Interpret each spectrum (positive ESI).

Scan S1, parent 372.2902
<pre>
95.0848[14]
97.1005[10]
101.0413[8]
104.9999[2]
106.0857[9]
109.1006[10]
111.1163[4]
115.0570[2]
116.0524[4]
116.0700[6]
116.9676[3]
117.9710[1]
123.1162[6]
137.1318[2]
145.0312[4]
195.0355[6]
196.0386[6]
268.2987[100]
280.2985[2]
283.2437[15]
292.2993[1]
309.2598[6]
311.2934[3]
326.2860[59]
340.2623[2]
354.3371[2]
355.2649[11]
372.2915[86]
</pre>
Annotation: Likely formula C21H41NO2S ([M+H]+, ion C21H42NO2S+). Class: Carboxylic acids and derivatives. RT 26.7 min.
Candidates for C21H41NO2S [M+H]+, with the chance of each: CCCCCCCCCCCCCCCCCC1NC(C(=O)O)CS1 (in silico) 0.22; not listed 0.78
Peak formulas, by exact mass: 372.2915: C21H42NO2S+ precursor; 355.2649: C21H39O2S+ loss of NH3; 326.2860: C20H40NS+ loss of CH2O2; 309.2598: C20H37S+ loss of CH5NO2; 283.2437: C18H35S+ loss of C3H7NO2; 268.2987: C18H38N+ loss of C3H4O2S; 123.1162: C9H15+; 116.0700: C5H10NO2+; 111.1163: C8H15+; 109.1006: C8H13+; 106.0857: C4H12NO2+; 101.0413: C5H9S+; 97.1005: C7H13+; 95.0848: C7H11+

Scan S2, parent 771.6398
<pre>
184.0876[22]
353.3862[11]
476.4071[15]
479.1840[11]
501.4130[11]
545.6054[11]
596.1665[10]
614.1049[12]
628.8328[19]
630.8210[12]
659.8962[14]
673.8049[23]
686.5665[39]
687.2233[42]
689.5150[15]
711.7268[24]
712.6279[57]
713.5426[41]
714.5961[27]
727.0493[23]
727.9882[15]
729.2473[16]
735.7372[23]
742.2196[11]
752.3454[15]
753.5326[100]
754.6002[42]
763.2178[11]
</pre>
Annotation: Unknown. RT 28.2 min.

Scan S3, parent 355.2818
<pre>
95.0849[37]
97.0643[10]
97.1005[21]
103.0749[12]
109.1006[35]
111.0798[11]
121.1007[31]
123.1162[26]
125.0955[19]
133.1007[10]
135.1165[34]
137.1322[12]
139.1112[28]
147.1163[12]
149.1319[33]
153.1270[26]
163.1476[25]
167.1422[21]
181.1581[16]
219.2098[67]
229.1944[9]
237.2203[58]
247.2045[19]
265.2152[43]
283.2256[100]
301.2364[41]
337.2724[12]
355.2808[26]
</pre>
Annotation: The ion is C21H39O4+. RT 28.6 min.
Candidates for C21H38O4 [M+H]+, with the chance of each: 1,6-dioxacyclotricosane-7,23-dione, O=C1CCCCCCCCCCCCCCCC(=O)OCCCCO1 0.25; not listed 0.75
Peak formulas, by exact mass: 355.2808: C21H39O4+ precursor; 337.2724: C21H37O3+ loss of H2O; 301.2364: C17H33O4+ loss of C4H6; 283.2256: C17H31O3+ loss of C4H8O; 265.2152: C17H29O2+ loss of C4H10O2; 237.2203: C16H29O+ loss of C5H10O3; 219.2098: C16H27+ loss of C5H12O4; 181.1581: C12H21O+ loss of C9H18O3; 167.1422: C11H19O+ loss of C10H20O3; 163.1476: C12H19+ loss of C9H20O4; 153.1270: C10H17O+; 149.1319: C11H17+; 147.1163: C11H15+; 139.1112: C9H15O+; 137.1322: C10H17+; 135.1165: C10H15+; 133.1007: C10H13+; 125.0955: C8H13O+; 123.1162: C9H15+; 121.1007: C9H13+; 111.0798: C7H11O+; 109.1006: C8H13+; 103.0749: C5H11O2+; 97.1005: C7H13+; 97.0643: C6H9O+; 95.0849: C7H11+

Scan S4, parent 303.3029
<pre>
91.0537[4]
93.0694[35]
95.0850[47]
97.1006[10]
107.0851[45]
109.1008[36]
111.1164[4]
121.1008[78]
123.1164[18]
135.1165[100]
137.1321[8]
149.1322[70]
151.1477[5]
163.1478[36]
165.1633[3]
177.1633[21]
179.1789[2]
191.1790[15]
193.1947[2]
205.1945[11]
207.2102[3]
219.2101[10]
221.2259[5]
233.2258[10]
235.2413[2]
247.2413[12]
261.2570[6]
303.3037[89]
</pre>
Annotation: The ion is C22H39+. RT 37.8 min.
Candidates for C22H38 [M+H]+, with the chance of each: CCC=CCC=CCC=CCC=CCCCCCCCCC (in silico) 0.11; not listed 0.89
Peak formulas, by exact mass: 303.3037: C22H39+ precursor; 261.2570: C19H33+ loss of C3H6; 247.2413: C18H31+ loss of C4H8; 233.2258: C17H29+ loss of C5H10; 221.2259: C16H29+ loss of C6H10; 219.2101: C16H27+ loss of C6H12; 205.1945: C15H25+ loss of C7H14; 191.1790: C14H23+ loss of C8H16; 177.1633: C13H21+ loss of C9H18; 163.1478: C12H19+ loss of C10H20; 151.1477: C11H19+ loss of C11H20; 149.1322: C11H17+ loss of C11H22; 137.1321: C10H17+ loss of C12H22; 135.1165: C10H15+ loss of C12H24; 123.1164: C9H15+ loss of C13H24; 121.1008: C9H13+ loss of C13H26; 109.1008: C8H13+ loss of C14H26; 107.0851: C8H11+ loss of C14H28; 97.1006: C7H13+; 95.0850: C7H11+; 93.0694: C7H9+

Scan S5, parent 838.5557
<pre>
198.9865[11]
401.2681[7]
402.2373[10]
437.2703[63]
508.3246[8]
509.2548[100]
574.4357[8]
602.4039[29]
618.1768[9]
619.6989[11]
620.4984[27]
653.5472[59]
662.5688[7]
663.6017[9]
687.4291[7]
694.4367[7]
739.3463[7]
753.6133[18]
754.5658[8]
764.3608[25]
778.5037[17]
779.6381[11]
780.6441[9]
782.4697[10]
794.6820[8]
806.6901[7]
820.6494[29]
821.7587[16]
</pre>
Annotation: phosphatidylserine; PS 40:5; C46H80NO10P; [M+H]+. RT 42.9 min.
Peak formulas, by exact mass: 662.5688: C41H76NO5+ loss of C5H5O5P; 620.4984: C34H71NO6P+; 602.4039: C35H56NO7+; 574.4357: C35H61NO3P+; 508.3246: C28H46NO7+; 437.2703: C31H35NO+•; 402.2373: C20H37NO5P+; 401.2681: C25H37O4+

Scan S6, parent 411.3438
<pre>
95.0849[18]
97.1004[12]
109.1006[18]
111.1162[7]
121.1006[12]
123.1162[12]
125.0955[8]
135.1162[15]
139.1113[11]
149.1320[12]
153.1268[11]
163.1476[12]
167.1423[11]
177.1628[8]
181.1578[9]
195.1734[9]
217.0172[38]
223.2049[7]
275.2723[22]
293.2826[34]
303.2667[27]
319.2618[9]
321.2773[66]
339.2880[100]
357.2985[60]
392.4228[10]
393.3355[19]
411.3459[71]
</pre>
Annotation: Best ion formula, uncertain: C25H47O4+. RT 43.8 min.
Peak formulas, by exact mass: 411.3459: C25H47O4+ precursor; 393.3355: C25H45O3+ loss of H2O; 357.2985: C21H41O4+ loss of C4H6; 339.2880: C21H39O3+ loss of C4H8O; 321.2773: C21H37O2+ loss of C4H10O2; 293.2826: C20H37O+ loss of C5H10O3; 275.2723: C20H35+ loss of C5H12O4; 223.2049: C15H27O+ loss of C10H20O3; 195.1734: C13H23O+; 181.1578: C12H21O+; 177.1628: C13H21+; 167.1423: C11H19O+; 163.1476: C12H19+; 153.1268: C10H17O+; 149.1320: C11H17+; 139.1113: C9H15O+; 135.1162: C10H15+; 125.0955: C8H13O+; 123.1162: C9H15+; 121.1006: C9H13+; 111.1162: C8H15+; 109.1006: C8H13+; 97.1004: C7H13+; 95.0849: C7H11+

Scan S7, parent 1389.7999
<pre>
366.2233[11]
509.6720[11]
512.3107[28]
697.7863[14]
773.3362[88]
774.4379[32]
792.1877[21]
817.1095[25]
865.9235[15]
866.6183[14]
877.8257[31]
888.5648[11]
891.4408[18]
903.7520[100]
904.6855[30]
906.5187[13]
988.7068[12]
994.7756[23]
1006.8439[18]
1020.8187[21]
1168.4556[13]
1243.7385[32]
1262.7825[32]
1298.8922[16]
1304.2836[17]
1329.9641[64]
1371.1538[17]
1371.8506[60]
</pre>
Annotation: Not annotated. RT 44.7 min.

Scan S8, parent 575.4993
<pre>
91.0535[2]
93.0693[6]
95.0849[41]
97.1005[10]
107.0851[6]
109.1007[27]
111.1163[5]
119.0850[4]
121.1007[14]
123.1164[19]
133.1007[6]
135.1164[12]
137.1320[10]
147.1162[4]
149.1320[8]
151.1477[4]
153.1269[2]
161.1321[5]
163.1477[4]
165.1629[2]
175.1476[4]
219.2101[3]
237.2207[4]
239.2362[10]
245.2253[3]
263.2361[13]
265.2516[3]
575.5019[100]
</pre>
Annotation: The ion is C37H67O4+. Class: Glycerolipids. RT 45.3 min.
Peak formulas, by exact mass: 575.5019: C37H67O4+ precursor; 265.2516: C18H33O+; 263.2361: C18H31O+; 245.2253: C18H29+; 239.2362: C16H31O+; 237.2207: C16H29O+; 219.2101: C16H27+; 175.1476: C13H19+; 165.1629: C12H21+; 163.1477: C12H19+; 161.1321: C12H17+; 153.1269: C10H17O+; 151.1477: C11H19+; 149.1320: C11H17+; 147.1162: C11H15+; 137.1320: C10H17+; 135.1164: C10H15+; 133.1007: C10H13+; 123.1164: C9H15+; 121.1007: C9H13+; 119.0850: C9H11+; 111.1163: C8H15+; 109.1007: C8H13+; 107.0851: C8H11+; 97.1005: C7H13+; 95.0849: C7H11+; 93.0693: C7H9+; 91.0535: C7H7+

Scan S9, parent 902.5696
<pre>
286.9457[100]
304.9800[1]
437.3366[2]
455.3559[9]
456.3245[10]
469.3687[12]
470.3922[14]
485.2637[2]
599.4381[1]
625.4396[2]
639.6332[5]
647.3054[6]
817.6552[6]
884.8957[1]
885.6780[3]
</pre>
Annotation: The ion is C47H85NO13P+. Another ion of the same compound would help confirm this. RT 45.4 min.
Peak formulas, by exact mass: 469.3687: C34H47N+•; 456.3245: C32H42NO+

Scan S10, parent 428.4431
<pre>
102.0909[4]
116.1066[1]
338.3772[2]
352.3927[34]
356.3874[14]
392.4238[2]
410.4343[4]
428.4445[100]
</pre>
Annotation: The ion is C27H58NO2+. RT 46.4 min.
Peak formulas, by exact mass: 428.4445: C27H58NO2+ precursor; 410.4343: C27H56NO+ loss of H2O; 392.4238: C27H54N+ loss of 2 H2O; 356.3874: C23H50NO+ loss of C4H8O; 352.3927: C24H50N+ loss of C3H8O2; 338.3772: C23H48N+ loss of C4H10O2; 102.0909: C5H12NO+

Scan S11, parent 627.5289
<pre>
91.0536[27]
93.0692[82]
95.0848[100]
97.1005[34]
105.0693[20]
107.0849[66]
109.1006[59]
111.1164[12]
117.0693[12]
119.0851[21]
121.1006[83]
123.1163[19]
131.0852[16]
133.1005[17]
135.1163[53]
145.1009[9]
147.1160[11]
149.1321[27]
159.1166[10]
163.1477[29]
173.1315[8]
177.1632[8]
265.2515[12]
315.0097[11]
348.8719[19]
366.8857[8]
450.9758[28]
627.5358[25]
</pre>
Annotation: Likely formula C41H72O5 ([M+H-H2O]+, ion C41H71O4+). Class: Glycerolipids. RT 48.2 min.
Peak formulas, by exact mass: 627.5358: C41H71O4+ precursor; 265.2515: C18H33O+; 177.1632: C13H21+; 173.1315: C13H17+; 163.1477: C12H19+; 159.1166: C12H15+; 149.1321: C11H17+; 147.1160: C11H15+; 145.1009: C11H13+; 135.1163: C10H15+; 133.1005: C10H13+; 131.0852: C10H11+; 123.1163: C9H15+; 121.1006: C9H13+; 119.0851: C9H11+; 117.0693: C9H9+; 111.1164: C8H15+; 109.1006: C8H13+; 107.0849: C8H11+; 105.0693: C8H9+; 97.1005: C7H13+; 95.0848: C7H11+; 93.0692: C7H9+; 91.0536: C7H7+

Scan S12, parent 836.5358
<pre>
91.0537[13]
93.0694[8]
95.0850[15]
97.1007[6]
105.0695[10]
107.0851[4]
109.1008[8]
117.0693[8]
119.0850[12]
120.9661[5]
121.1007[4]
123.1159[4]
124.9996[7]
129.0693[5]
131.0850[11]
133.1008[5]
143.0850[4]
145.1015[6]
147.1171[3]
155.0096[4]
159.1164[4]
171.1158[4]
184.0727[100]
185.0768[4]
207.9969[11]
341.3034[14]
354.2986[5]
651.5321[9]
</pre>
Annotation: Likely formula C46H78NO10P ([M+H]+, ion C46H79NO10P+). Class: Glycerophospholipids. RT 50.9 min.
Peak formulas, by exact mass: 354.2986: C21H40NO3+; 341.3034: C21H41O3+; 184.0727: C5H15NO4P+; 145.1015: C11H13+; 133.1008: C10H13+; 131.0850: C10H11+; 129.0693: C10H9+; 124.9996: C2H6O4P+; 123.1159: C9H15+; 119.0850: C9H11+; 117.0693: C9H9+; 109.1008: C8H13+; 105.0695: C8H9+; 97.1007: C7H13+; 95.0850: C7H11+; 93.0694: C7H9+; 91.0537: C7H7+

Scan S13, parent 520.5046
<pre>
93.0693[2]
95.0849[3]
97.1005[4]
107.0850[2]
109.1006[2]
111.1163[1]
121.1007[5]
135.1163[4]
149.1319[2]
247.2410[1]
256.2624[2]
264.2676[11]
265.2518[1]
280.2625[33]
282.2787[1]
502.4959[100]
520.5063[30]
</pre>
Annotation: The ion is C34H66NO2+. RT 51.5 min.
Peak formulas, by exact mass: 520.5063: C34H66NO2+ precursor; 502.4959: C34H64NO+ loss of H2O; 280.2625: C18H34NO+; 264.2676: C18H34N+; 135.1163: C10H15+; 121.1007: C9H13+

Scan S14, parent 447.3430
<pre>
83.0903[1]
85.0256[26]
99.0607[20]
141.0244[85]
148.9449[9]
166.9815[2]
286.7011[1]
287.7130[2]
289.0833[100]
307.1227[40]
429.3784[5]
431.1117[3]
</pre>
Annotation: No confident match or formula. RT 52.1 min.

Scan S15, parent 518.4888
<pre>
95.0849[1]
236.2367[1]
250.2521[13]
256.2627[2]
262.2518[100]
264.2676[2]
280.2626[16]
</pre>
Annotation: The ion is C34H64NO2+. RT 53.4 min.
Peak formulas, by exact mass: 280.2626: C18H34NO+; 262.2518: C18H32N+; 250.2521: C17H32N+

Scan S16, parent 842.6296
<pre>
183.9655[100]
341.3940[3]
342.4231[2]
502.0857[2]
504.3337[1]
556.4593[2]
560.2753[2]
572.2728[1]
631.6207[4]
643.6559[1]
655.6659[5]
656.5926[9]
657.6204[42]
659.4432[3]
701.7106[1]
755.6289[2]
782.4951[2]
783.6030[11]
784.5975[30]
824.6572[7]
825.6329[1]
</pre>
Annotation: Unknown. RT 53.7 min.

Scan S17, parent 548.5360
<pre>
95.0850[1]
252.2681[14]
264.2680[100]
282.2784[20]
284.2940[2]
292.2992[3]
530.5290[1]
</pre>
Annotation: ceramide; Cer 18:1;O2/18:0; C36H71NO3; [M+H-H2O]+. RT 58.9 min.
Peak formulas, by exact mass: 282.2784: C18H36NO+; 264.2680: C18H34N+; 252.2681: C17H34N+

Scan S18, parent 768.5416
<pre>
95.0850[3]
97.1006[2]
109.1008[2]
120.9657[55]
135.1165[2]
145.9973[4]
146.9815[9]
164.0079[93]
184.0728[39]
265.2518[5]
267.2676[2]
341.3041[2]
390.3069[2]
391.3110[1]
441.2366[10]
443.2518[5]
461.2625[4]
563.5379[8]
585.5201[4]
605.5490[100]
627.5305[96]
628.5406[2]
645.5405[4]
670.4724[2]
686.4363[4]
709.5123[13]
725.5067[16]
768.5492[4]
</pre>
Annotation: The ion is C41H80NNaO8P+. Class: Glycerophospholipids. RT 59.1 min.
Peak formulas, by exact mass: 768.5492: C41H80NNaO8P+ precursor; 725.5067: C39H75NaO8P+ loss of C2H5N; 627.5305: C39H72NaO4+ loss of C2H8NO4P; 605.5490: C39H73O4+ loss of C2H7NNaO4P; 461.2625: C21H43NaO7P+; 443.2518: C21H41NaO6P+; 441.2366: C21H39NaO6P+; 265.2518: C18H33O+; 164.0079: C2H8NNaO4P+; 146.9815: C2H5NaO4P+; 145.9973: C2H6NNaO3P+

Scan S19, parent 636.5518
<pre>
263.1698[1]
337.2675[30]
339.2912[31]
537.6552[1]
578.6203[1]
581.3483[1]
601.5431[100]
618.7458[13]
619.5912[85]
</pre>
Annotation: The ion is C39H74NO5+. Class: Glycerolipids. RT 59.9 min.
Peak formulas, by exact mass: 601.5431: C39H71NO3+•; 339.2912: C24H37N+•

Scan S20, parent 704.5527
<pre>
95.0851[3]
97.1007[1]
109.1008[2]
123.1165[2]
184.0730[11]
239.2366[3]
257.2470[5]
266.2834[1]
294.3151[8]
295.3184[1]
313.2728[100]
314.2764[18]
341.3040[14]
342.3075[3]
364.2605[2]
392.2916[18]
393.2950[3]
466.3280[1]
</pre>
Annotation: [M+H]+ of PE O-34:1, C39H78NO7P. RT 60.2 min.
Peak formulas, by exact mass: 392.2916: C20H43NO4P+; 341.3040: C21H41O3+; 313.2728: C19H37O3+; 294.3151: C20H40N+; 257.2470: C16H33O2+; 184.0730: C5H15NO4P+

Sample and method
Species: Homo sapiens
Acquired on: LTQ Orbitrap Velos
Treatment: icMERS-CoV infection
Material: Calu-3 2B4 cells
Time: 24 hours
Method: lipidomics, positive mode
Data set: Human Calu-3 cell lipidome response to an icMERS coronavirus
Repository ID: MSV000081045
